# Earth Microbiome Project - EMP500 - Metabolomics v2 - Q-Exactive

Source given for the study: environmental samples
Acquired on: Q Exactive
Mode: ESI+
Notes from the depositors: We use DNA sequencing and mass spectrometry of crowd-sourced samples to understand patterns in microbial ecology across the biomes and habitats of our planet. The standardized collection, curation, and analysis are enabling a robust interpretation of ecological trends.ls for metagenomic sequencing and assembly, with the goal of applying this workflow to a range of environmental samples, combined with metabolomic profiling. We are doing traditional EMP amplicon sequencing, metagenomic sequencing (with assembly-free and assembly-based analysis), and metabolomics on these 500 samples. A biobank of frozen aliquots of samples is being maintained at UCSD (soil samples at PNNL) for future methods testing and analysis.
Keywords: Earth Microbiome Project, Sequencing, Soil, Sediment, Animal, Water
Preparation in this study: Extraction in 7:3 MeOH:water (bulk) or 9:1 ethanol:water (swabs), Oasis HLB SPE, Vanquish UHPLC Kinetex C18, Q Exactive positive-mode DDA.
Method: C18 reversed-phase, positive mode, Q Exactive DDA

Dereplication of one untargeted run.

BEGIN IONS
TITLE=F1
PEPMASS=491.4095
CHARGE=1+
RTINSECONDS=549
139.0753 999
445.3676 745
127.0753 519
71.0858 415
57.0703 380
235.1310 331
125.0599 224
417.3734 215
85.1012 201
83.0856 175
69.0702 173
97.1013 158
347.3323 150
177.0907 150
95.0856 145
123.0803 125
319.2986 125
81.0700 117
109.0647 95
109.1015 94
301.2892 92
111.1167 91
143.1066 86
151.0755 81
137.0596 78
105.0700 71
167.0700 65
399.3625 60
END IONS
The ion is C31H55O4+. (p = 0.96).
Peak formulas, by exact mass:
  m/z 57.0703 C4H9+
  m/z 69.0702 C5H9+
  m/z 71.0858 C5H11+
  m/z 81.0700 C6H9+
  m/z 83.0856 C6H11+
  m/z 85.1012 C6H13+
  m/z 95.0856 C7H11+
  m/z 97.1013 C7H13+
  m/z 105.0700 C8H9+
  m/z 109.0647 C7H9O+
  m/z 109.1015 C8H13+
  m/z 111.1167 C8H15+
  m/z 123.0803 C8H11O+
  m/z 125.0599 C7H9O2+
  m/z 127.0753 C7H11O2+
  m/z 137.0596 C8H9O2+
  m/z 139.0753 C8H11O2+
  m/z 143.1066 C8H15O2+
  m/z 151.0755 C9H11O2+
  m/z 167.0700 C9H11O3+
  m/z 177.0907 C11H13O2+
  m/z 301.2892 C22H37+
  m/z 319.2986 C22H39O+
  m/z 399.3625 C28H47O+ (loss of C3H8O3)
  m/z 417.3734 C28H49O2+ (loss of C3H6O2)
  m/z 445.3676 C29H49O3+ (loss of C2H6O)

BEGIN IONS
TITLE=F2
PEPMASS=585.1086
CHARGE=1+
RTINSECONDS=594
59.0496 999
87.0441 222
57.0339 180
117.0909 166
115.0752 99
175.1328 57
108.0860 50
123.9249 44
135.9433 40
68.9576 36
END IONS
C24H25O17+ fits the precursor and fragments; [M+H]+ of C24H24O17. Structure not assigned.
Peak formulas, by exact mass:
  m/z 57.0339 C3H5O+
  m/z 59.0496 C3H7O+
  m/z 87.0441 C4H7O2+
  m/z 115.0752 C6H11O2+
  m/z 117.0909 C6H13O2+

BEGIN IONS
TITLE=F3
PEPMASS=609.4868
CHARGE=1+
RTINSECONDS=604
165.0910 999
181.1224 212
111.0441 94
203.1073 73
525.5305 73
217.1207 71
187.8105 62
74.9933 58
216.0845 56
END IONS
The ion is C40H65O4+. (p = 0.92).
Peak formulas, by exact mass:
  m/z 111.0441 C6H7O2+
  m/z 165.0910 C10H13O2+
  m/z 181.1224 C11H17O2+
  m/z 203.1073 C13H15O2+

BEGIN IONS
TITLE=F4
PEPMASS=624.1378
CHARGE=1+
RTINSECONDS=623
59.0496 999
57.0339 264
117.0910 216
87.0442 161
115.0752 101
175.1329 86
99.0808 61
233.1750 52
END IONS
Formula only (level 4): ion C27H30NO14S+; adduct uncertain.
Peak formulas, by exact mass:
  m/z 57.0339 C3H5O+
  m/z 59.0496 C3H7O+
  m/z 87.0442 C4H7O2+
  m/z 99.0808 C6H11O+
  m/z 115.0752 C6H11O2+
  m/z 117.0910 C6H13O2+
  m/z 175.1329 C9H19O3+

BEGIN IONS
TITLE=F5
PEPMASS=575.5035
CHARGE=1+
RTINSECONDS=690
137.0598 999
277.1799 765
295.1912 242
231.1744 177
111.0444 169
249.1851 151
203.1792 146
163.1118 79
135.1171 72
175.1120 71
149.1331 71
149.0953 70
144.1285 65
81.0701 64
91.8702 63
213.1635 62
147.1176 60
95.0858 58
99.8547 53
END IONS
Best ion formula, uncertain: C37H67O4+. (p = 0.75).
Peak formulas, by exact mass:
  m/z 81.0701 C6H9+
  m/z 95.0858 C7H11+
  m/z 111.0444 C6H7O2+
  m/z 135.1171 C10H15+
  m/z 137.0598 C8H9O2+
  m/z 147.1176 C11H15+
  m/z 149.0953 C10H13O+
  m/z 149.1331 C11H17+
  m/z 163.1118 C11H15O+
  m/z 175.1120 C12H15O+
  m/z 203.1792 C15H23+
  m/z 213.1635 C16H21+
  m/z 231.1744 C16H23O+
  m/z 249.1851 C16H25O2+
  m/z 277.1799 C17H25O3+
  m/z 295.1912 C17H27O4+
